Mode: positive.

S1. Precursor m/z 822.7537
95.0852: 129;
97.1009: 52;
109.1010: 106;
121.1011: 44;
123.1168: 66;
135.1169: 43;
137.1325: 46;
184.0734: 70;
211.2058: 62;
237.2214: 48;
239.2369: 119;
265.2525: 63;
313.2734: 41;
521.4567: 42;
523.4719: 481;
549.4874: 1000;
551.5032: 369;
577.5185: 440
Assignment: Lipid: TG 48:1 (C51H96O6, [M+NH4]+). RT = 70.4 min.
Peak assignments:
- 95.0852: C7H11+
- 97.1009: C7H13+
- 109.1010: C8H13+
- 121.1011: C9H13+
- 123.1168: C9H15+
- 135.1169: C10H15+
- 137.1325: C10H17+
- 211.2058: C14H27O+
- 237.2214: C16H29O+
- 239.2369: C16H31O+
- 265.2525: C18H33O+
- 313.2734: C19H37O3+
- 521.4567: C33H61O4+
- 523.4719: C33H63O4+
- 549.4874: C35H65O4+
- 551.5032: C35H67O4+
- 577.5185: C37H69O4+

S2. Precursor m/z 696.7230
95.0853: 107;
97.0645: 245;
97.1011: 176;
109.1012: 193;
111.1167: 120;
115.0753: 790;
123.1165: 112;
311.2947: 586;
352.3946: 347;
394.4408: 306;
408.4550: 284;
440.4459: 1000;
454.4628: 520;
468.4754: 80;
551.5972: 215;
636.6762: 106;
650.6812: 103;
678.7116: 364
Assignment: Best formula C45H93NO3 as [M+H]+; not identified further. RT = 68.0 min.
Peak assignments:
- 95.0853: C7H11+
- 97.0645: C6H9O+
- 97.1011: C7H13+
- 109.1012: C8H13+
- 111.1167: C8H15+
- 115.0753: C6H11O2+
- 123.1165: C9H15+
- 311.2947: C20H39O2+
- 352.3946: C24H50N+
- 394.4408: C27H56N+
- 408.4550: C28H58N+
- 440.4459: C28H58NO2+
- 454.4628: C29H60NO2+
- 468.4754: C30H62NO2+
- 650.6812: C43H88NO2+ (C2H6O lost)
- 678.7116: C45H92NO2+ (H2O lost)

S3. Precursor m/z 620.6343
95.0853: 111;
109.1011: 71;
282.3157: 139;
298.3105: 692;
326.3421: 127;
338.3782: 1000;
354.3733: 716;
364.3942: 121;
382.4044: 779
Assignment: Ion formula C41H82NO2+; adduct and structure open. Estimated probability 0.97. RT = 70.7 min.
Peak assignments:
- 95.0853: C7H11+
- 109.1011: C8H13+
- 282.3157: C19H40N+
- 298.3105: C19H40NO+
- 326.3421: C21H44NO+
- 338.3782: C23H48N+
- 354.3733: C23H48NO+
- 364.3942: C25H50N+
- 382.4044: C25H52NO+

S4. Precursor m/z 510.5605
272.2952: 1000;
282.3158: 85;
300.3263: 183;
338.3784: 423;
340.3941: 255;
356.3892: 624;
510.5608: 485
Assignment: Likely formula C34H72NO ([M]+, ion C34H72NO+). Estimated probability 0.77. RT = 71.4 min.
Ranked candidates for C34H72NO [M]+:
- 14% CCCCCCCCCCCCCCCCC[N+](CCO)(CCCC)CCCCCCCCCCC (in silico)
- 86% other
Peak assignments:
- 272.2952: C17H38NO+
- 282.3158: C19H40N+
- 300.3263: C19H42NO+
- 338.3784: C23H48N+
- 340.3941: C23H50N+
- 356.3892: C23H50NO+
- 510.5608: C34H72NO+ precursor

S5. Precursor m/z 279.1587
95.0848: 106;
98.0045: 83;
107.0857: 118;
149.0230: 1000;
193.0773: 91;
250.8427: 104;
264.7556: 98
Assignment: Likely formula C16H22O4 ([M+H]+, ion C16H23O4+). Likely class: Benzene and substituted derivatives. Estimated probability 0.98. RT = 73.8 min.
Ranked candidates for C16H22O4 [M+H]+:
- 30% Dibutyl phthalate, CCCCOC(=O)c1ccccc1C(=O)OCCCC
- 4% Diisobutyl phthalate, CC(C)COC(=O)c1ccccc1C(=O)OCC(C)C
- 4% Octyl hydrogen phthalate, CCCCCCCCOC(=O)c1ccccc1C(=O)O
- 62% other
Peak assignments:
- 95.0848: C7H11+
- 107.0857: C8H11+
- 149.0230: C8H5O3+

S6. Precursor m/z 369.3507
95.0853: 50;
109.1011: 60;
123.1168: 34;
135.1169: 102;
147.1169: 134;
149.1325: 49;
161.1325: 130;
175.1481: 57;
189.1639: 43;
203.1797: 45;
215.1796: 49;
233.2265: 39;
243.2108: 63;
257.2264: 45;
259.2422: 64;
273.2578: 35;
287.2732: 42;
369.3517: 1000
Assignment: Ion formula C27H45+; adduct and structure open. Likely class: Steroids and steroid derivatives. Estimated probability 1.00. RT = 71.0 min.
Peak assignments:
- 95.0853: C7H11+
- 109.1011: C8H13+
- 123.1168: C9H15+
- 135.1169: C10H15+
- 147.1169: C11H15+
- 149.1325: C11H17+
- 161.1325: C12H17+
- 175.1481: C13H19+
- 189.1639: C14H21+
- 203.1797: C15H23+
- 215.1796: C16H23+
- 233.2265: C17H29+
- 243.2108: C18H27+
- 257.2264: C19H29+
- 259.2422: C19H31+
- 273.2578: C20H33+ (C7H12 lost)
- 287.2732: C21H35+ (C6H10 lost)
- 369.3517: C27H45+ precursor

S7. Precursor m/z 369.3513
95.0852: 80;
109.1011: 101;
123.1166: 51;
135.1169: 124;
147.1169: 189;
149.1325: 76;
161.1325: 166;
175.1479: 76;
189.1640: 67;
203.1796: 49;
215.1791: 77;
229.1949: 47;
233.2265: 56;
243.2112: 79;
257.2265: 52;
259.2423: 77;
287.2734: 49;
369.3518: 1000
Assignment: Ion formula C27H45+; adduct and structure open. Likely class: Steroids and steroid derivatives. Estimated probability 1.00. RT = 75.3 min.
Peak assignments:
- 95.0852: C7H11+
- 109.1011: C8H13+
- 123.1166: C9H15+
- 135.1169: C10H15+
- 147.1169: C11H15+
- 149.1325: C11H17+
- 161.1325: C12H17+
- 175.1479: C13H19+
- 189.1640: C14H21+
- 203.1796: C15H23+
- 215.1791: C16H23+
- 229.1949: C17H25+
- 233.2265: C17H29+
- 243.2112: C18H27+
- 257.2265: C19H29+
- 259.2423: C19H31+
- 287.2734: C21H35+ (C6H10 lost)
- 369.3518: C27H45+ precursor

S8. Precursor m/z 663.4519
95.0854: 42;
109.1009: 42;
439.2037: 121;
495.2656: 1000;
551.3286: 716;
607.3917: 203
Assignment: Level 2: Tris(2,4-di-tert-butylphenyl)phosphate | C42H63O4P | [M+H]+ | CC(C)(C)c1ccc(OP(=O)(Oc2ccc(C(C)(C)C)cc2C(C)(C)C)Oc2ccc(C(C)(C)C)cc2C(C)(C)C)c(C(C)(C)C)c1. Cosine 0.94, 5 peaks. RT = 67.8 min.
Peak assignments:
- 439.2037: C26H32O4P+
- 495.2656: C30H40O4P+
- 551.3286: C34H48O4P+
- 607.3917: C38H56O4P+ (C4H8 lost)

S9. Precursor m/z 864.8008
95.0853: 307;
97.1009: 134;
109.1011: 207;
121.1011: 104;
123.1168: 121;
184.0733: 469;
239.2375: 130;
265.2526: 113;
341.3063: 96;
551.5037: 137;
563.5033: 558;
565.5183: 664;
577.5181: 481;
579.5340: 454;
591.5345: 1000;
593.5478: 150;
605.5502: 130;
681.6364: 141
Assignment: Level 3: TG 51:1 | C54H102O6 | [M+NH4]+. RT = 71.7 min.
Peak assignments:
- 95.0853: C7H11+
- 97.1009: C7H13+
- 109.1011: C8H13+
- 121.1011: C9H13+
- 123.1168: C9H15+
- 239.2375: C16H31O+
- 265.2526: C18H33O+
- 551.5037: C35H67O4+
- 563.5033: C36H67O4+
- 565.5183: C36H69O4+
- 577.5181: C37H69O4+
- 579.5340: C37H71O4+
- 591.5345: C38H71O4+
- 593.5478: C38H73O4+
- 605.5502: C39H73O4+
- 681.6364: C43H85O5+

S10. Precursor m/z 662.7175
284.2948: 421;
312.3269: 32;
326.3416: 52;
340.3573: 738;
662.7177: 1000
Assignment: Tentative composition C45H92NO+. Estimated probability 0.67. RT = 70.7 min.
Peak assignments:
- 284.2948: C18H38NO+
- 312.3269: C20H42NO+
- 326.3416: C21H44NO+
- 340.3573: C22H46NO+
- 662.7177: C45H92NO+ precursor

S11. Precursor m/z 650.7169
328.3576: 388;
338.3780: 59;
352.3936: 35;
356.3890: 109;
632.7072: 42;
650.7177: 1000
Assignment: Tentative composition C44H92NO+. Estimated probability 0.68. RT = 74.7 min.
Peak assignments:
- 328.3576: C21H46NO+
- 338.3780: C23H48N+
- 352.3936: C24H50N+
- 356.3890: C23H50NO+
- 632.7072: C44H90N+ (H2O lost)
- 650.7177: C44H92NO+ precursor

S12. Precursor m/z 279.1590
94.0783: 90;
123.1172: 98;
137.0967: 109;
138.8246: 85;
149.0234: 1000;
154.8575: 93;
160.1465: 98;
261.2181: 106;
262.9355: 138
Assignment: Likely formula C16H22O4 ([M+H]+, ion C16H23O4+). Likely class: Benzene and substituted derivatives. Estimated probability 0.96. RT = 76.8 min.
Ranked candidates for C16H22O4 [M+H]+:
- 35% Dibutyl phthalate, CCCCOC(=O)c1ccccc1C(=O)OCCCC
- 4% Diisobutyl phthalate, CC(C)COC(=O)c1ccccc1C(=O)OCC(C)C
- 3% Octyl hydrogen phthalate, CCCCCCCCOC(=O)c1ccccc1C(=O)O
- 58% other
Peak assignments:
- 123.1172: C9H15+
- 137.0967: C9H13O+
- 149.0234: C8H5O3+

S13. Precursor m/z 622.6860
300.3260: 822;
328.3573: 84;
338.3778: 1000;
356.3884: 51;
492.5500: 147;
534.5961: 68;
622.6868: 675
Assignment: Ion formula C42H88NO+; adduct and structure open. Likely class: Organonitrogen compounds. Estimated probability 0.99. RT = 74.2 min.
Peak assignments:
- 300.3260: C19H42NO+
- 328.3573: C21H46NO+
- 338.3778: C23H48N+
- 356.3884: C23H50NO+
- 492.5500: C34H70N+
- 534.5961: C37H76N+ (C5H12O lost)
- 622.6868: C42H88NO+ precursor

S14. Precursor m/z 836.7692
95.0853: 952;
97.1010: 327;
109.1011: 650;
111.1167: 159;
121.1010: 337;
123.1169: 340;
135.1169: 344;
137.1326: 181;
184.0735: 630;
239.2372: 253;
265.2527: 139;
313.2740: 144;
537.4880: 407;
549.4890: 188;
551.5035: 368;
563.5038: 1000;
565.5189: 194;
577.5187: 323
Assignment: Level 3: TG 49:1 | C52H98O6 | [M+NH4]+. RT = 70.8 min.
Peak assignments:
- 95.0853: C7H11+
- 97.1010: C7H13+
- 109.1011: C8H13+
- 111.1167: C8H15+
- 121.1010: C9H13+
- 123.1169: C9H15+
- 135.1169: C10H15+
- 137.1326: C10H17+
- 239.2372: C16H31O+
- 265.2527: C18H33O+
- 313.2740: C19H37O3+
- 537.4880: C34H65O4+
- 549.4890: C35H65O4+
- 551.5035: C35H67O4+
- 563.5038: C36H67O4+
- 565.5189: C36H69O4+
- 577.5187: C37H69O4+

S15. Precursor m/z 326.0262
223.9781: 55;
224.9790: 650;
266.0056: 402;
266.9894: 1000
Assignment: Formula only (level 4): C12H11N3O4S2, [M+H]+. RT = 75.6 min.
Peak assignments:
- 224.9790: C8H5N2O2S2+
- 266.0056: C10H8N3O2S2+ (C2H4O2 lost)
- 266.9894: C10H7N2O3S2+ (C2H5NO lost)

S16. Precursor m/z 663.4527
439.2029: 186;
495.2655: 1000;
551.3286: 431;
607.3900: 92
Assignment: Level 2: Tris(2,4-di-tert-butylphenyl)phosphate | C42H63O4P | [M+H]+ | CC(C)(C)c1ccc(OP(=O)(Oc2ccc(C(C)(C)C)cc2C(C)(C)C)Oc2ccc(C(C)(C)C)cc2C(C)(C)C)c(C(C)(C)C)c1. Compound class: Organic phosphoric acids and derivatives. RT = 75.7 min.
Peak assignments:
- 439.2029: C26H32O4P+
- 495.2655: C30H40O4P+
- 551.3286: C34H48O4P+
- 607.3900: C38H56O4P+ (C4H8 lost)

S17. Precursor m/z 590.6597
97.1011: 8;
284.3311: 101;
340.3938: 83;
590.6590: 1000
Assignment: Ion formula C41H84N+; adduct and structure open. Likely class: Organonitrogen compounds. Estimated probability 0.94. RT = 75.9 min.
Ranked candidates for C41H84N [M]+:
- 20% [(Z)-docos-13-enyl]-heptadecyl-dimethylazanium, CCCCCCCCC=CCCCCCCCCCCCC[N+](C)(C)CCCCCCCCCCCCCCCCC
- 80% other
Peak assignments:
- 97.1011: C7H13+
- 284.3311: C19H42N+
- 340.3938: C23H50N+
- 590.6590: C41H84N+ precursor

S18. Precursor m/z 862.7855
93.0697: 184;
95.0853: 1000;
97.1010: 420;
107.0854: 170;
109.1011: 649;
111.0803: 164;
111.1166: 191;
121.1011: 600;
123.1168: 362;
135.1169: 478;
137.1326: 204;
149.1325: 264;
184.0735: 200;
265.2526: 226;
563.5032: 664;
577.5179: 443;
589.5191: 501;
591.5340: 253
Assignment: Lipid: TG 51:2 (C54H100O6, [M+NH4]+). RT = 71.0 min.
Peak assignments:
- 93.0697: C7H9+
- 95.0853: C7H11+
- 97.1010: C7H13+
- 107.0854: C8H11+
- 109.1011: C8H13+
- 111.0803: C7H11O+
- 111.1166: C8H15+
- 121.1011: C9H13+
- 123.1168: C9H15+
- 135.1169: C10H15+
- 137.1326: C10H17+
- 149.1325: C11H17+
- 265.2526: C18H33O+
- 563.5032: C36H67O4+
- 577.5179: C37H69O4+
- 589.5191: C38H69O4+
- 591.5340: C38H71O4+

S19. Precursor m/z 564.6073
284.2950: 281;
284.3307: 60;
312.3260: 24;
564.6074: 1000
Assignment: Tentative composition C38H78NO+. Estimated probability 0.59. RT = 66.7 min.
Ranked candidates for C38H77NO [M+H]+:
- 10% CCCCCCCCCCCCCCCCCCCCNC(=O)CCCCCCCCCCCCCCCCC (in silico)
- 90% other
Peak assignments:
- 284.2950: C18H38NO+
- 284.3307: C19H42N+
- 312.3260: C20H42NO+
- 564.6074: C38H78NO+ precursor

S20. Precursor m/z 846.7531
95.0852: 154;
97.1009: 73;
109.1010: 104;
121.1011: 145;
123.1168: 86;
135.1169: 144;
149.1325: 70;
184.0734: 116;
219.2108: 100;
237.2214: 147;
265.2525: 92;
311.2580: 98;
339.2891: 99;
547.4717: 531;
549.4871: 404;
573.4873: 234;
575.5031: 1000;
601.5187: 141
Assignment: Level 3: TG 50:3 | C53H96O6 | [M+NH4]+. Sum composition; the individual chains are not resolved. RT = 69.8 min.
Peak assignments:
- 95.0852: C7H11+
- 97.1009: C7H13+
- 109.1010: C8H13+
- 121.1011: C9H13+
- 123.1168: C9H15+
- 135.1169: C10H15+
- 149.1325: C11H17+
- 219.2108: C16H27+
- 237.2214: C16H29O+
- 265.2525: C18H33O+
- 311.2580: C19H35O3+
- 339.2891: C21H39O3+
- 547.4717: C35H63O4+
- 549.4871: C35H65O4+
- 573.4873: C37H65O4+
- 575.5031: C37H67O4+
- 601.5187: C39H69O4+

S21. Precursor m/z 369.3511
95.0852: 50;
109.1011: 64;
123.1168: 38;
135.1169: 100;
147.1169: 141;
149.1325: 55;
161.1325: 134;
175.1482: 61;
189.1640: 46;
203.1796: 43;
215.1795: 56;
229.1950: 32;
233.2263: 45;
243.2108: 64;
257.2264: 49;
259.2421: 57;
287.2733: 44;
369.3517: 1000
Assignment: Ion formula C27H45+; adduct and structure open. Likely class: Steroids and steroid derivatives. Estimated probability 1.00. RT = 74.3 min.
Peak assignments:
- 95.0852: C7H11+
- 109.1011: C8H13+
- 123.1168: C9H15+
- 135.1169: C10H15+
- 147.1169: C11H15+
- 149.1325: C11H17+
- 161.1325: C12H17+
- 175.1482: C13H19+
- 189.1640: C14H21+
- 203.1796: C15H23+
- 215.1795: C16H23+
- 229.1950: C17H25+
- 233.2263: C17H29+
- 243.2108: C18H27+
- 257.2264: C19H29+
- 259.2421: C19H31+
- 287.2733: C21H35+ (C6H10 lost)
- 369.3517: C27H45+ precursor

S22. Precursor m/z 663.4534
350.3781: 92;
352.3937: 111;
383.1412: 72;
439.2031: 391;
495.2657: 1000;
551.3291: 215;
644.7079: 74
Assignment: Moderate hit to Tris(2,4-di-tert-butylphenyl)phosphate, CC(C)(C)c1ccc(OP(=O)(Oc2ccc(C(C)(C)C)cc2C(C)(C)C)Oc2ccc(C(C)(C)C)cc2C(C)(C)C)c(C(C)(C)C)c1; C42H63O4P as [M+H]+. The formula is firmer than the structure. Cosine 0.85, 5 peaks. RT = 74.7 min.
Peak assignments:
- 383.1412: C22H24O4P+
- 439.2031: C26H32O4P+
- 495.2657: C30H40O4P+
- 551.3291: C34H48O4P+

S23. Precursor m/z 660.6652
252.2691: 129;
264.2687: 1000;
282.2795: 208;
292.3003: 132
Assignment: Lipid: Cer 18:1;O2/26:0 (C44H87NO3, [M+H-H2O]+). RT = 66.9 min.
Peak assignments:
- 252.2691: C17H34N+
- 264.2687: C18H34N+
- 282.2795: C18H36NO+
- 292.3003: C20H38N+

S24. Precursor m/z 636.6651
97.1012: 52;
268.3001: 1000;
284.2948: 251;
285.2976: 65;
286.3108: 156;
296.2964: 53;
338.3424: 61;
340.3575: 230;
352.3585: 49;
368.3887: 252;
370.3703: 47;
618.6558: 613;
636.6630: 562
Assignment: Likely formula C42H85NO2 ([M+H]+, ion C42H86NO2+). Estimated probability 0.98. RT = 67.0 min.
Ranked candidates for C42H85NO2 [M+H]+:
- 12% N-[(2S,3R)-3-hydroxyoctadecan-2-yl]tetracosanamide, CCCCCCCCCCCCCCCCCCCCCCCC(=O)NC(C)C(O)CCCCCCCCCCCCCCC
- 5% CCCCCCCCCCCCCCCCCCCCCCCC(=O)NCCC(O)CCCCCCCCCCCCCCC (in silico)
- 3% N-(1-hydroxyoctadecan-2-yl)tetracosanamide, CCCCCCCCCCCCCCCCCCCCCCCC(=O)NC(CO)CCCCCCCCCCCCCCCC
- 80% other
Peak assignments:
- 97.1012: C7H13+
- 268.3001: C18H38N+
- 284.2948: C18H38NO+
- 286.3108: C18H40NO+
- 338.3424: C22H44NO+
- 340.3575: C22H46NO+
- 352.3585: C23H46NO+
- 368.3887: C24H50NO+
- 618.6558: C42H84NO+ (H2O lost)
- 636.6630: C42H86NO2+ precursor

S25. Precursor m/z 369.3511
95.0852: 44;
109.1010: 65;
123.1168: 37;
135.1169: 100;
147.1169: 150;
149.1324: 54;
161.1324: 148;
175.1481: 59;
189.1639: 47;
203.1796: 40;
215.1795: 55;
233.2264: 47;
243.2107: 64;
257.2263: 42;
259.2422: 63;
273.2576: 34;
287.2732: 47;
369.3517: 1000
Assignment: Ion formula C27H45+; adduct and structure open. Likely class: Steroids and steroid derivatives. Estimated probability 1.00. RT = 73.2 min.
Peak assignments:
- 95.0852: C7H11+
- 109.1010: C8H13+
- 123.1168: C9H15+
- 135.1169: C10H15+
- 147.1169: C11H15+
- 149.1324: C11H17+
- 161.1324: C12H17+
- 175.1481: C13H19+
- 189.1639: C14H21+
- 203.1796: C15H23+
- 215.1795: C16H23+
- 233.2264: C17H29+
- 243.2107: C18H27+
- 257.2263: C19H29+
- 259.2422: C19H31+
- 273.2576: C20H33+ (C7H12 lost)
- 287.2732: C21H35+ (C6H10 lost)
- 369.3517: C27H45+ precursor

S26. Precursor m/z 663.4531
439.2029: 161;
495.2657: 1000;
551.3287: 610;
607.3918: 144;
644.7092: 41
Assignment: [M+H]+, C42H63O4P, CC(C)(C)c1ccc(OP(=O)(Oc2ccc(C(C)(C)C)cc2C(C)(C)C)Oc2ccc(C(C)(C)C)cc2C(C)(C)C)c(C(C)(C)C)c1, Tris(2,4-di-tert-butylphenyl)phosphate [level 2]. (Organic phosphoric acids and derivatives). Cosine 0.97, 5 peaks. RT = 73.5 min.
Peak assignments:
- 439.2029: C26H32O4P+
- 495.2657: C30H40O4P+
- 551.3287: C34H48O4P+
- 607.3918: C38H56O4P+ (C4H8 lost)

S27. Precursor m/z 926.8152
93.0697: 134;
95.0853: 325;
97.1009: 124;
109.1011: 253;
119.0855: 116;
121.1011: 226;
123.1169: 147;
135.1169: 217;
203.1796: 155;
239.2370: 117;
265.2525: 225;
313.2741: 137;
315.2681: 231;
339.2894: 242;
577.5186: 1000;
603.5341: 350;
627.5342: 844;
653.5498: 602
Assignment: Lipid: TG 56:5 (C59H104O6, [M+NH4]+). RT = 71.0 min.
Peak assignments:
- 93.0697: C7H9+
- 95.0853: C7H11+
- 97.1009: C7H13+
- 109.1011: C8H13+
- 119.0855: C9H11+
- 121.1011: C9H13+
- 123.1169: C9H15+
- 135.1169: C10H15+
- 203.1796: C15H23+
- 239.2370: C16H31O+
- 265.2525: C18H33O+
- 313.2741: C19H37O3+
- 315.2681: C22H35O+
- 339.2894: C21H39O3+
- 577.5186: C37H69O4+
- 603.5341: C39H71O4+
- 627.5342: C41H71O4+
- 653.5498: C43H73O4+

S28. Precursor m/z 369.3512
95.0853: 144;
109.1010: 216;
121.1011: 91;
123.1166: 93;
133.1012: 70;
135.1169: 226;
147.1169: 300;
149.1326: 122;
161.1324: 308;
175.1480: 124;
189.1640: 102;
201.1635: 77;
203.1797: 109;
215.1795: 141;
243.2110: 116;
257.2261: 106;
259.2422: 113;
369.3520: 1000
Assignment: Ion formula C27H45+; adduct and structure open. Likely class: Steroids and steroid derivatives. Estimated probability 1.00. RT = 76.4 min.
Peak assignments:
- 95.0853: C7H11+
- 109.1010: C8H13+
- 121.1011: C9H13+
- 123.1166: C9H15+
- 133.1012: C10H13+
- 135.1169: C10H15+
- 147.1169: C11H15+
- 149.1326: C11H17+
- 161.1324: C12H17+
- 175.1480: C13H19+
- 189.1640: C14H21+
- 201.1635: C15H21+
- 203.1797: C15H23+
- 215.1795: C16H23+
- 243.2110: C18H27+
- 257.2261: C19H29+
- 259.2422: C19H31+
- 369.3520: C27H45+ precursor

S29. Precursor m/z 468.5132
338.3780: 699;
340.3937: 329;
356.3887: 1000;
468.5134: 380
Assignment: Likely formula C31H66NO ([M]+, ion C31H66NO+). Estimated probability 0.85. RT = 69.9 min.
Peak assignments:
- 338.3780: C23H48N+
- 340.3937: C23H50N+
- 356.3887: C23H50NO+
- 468.5134: C31H66NO+ precursor

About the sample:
Sample origin: Homo sapiens
Mass spectrometer: LTQ Orbitrap Velos
Time: 24 h
Treatment: mock infection (no virus)
Material: primary lung fibroblasts
Method: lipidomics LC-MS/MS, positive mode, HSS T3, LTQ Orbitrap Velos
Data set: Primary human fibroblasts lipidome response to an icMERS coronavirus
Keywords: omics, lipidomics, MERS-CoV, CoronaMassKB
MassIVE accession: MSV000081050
